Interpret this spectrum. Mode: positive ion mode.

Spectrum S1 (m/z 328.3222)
- top (70-100%): 310.307 [C20H40NO+ (loss of H2O)]
- mid (10-30%): 167.856 289.158 311.312
- low (0-10%): 95.085 [C7H11+] 135.116 [C10H15+] 205.760 239.239 280.295 281.250 290.168 313.201 326.297 326.818
Annotation?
The ion is C20H42NO2+. Estimated probability 0.96. Eluted at 6.1 min.
Possible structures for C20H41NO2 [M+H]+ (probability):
NAE 18:0, CCCCCCCCCCCCCCCCCC(=O)NCCO (7%)
N,N-Dimethylsphingosine, CCCCCCCCCCCCCC=CC(O)C(CO)N(C)C (4%)
6-(tetradecylamino)hexanoic acid, CCCCCCCCCCCCCCNCCCCCC(=O)O (3%)
not listed (86%)

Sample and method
Sample origin: Homo sapiens
Instrument: maXis
Preparation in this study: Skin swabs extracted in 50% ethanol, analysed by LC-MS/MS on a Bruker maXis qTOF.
Time: day 5
Material: facial skin swab
Study: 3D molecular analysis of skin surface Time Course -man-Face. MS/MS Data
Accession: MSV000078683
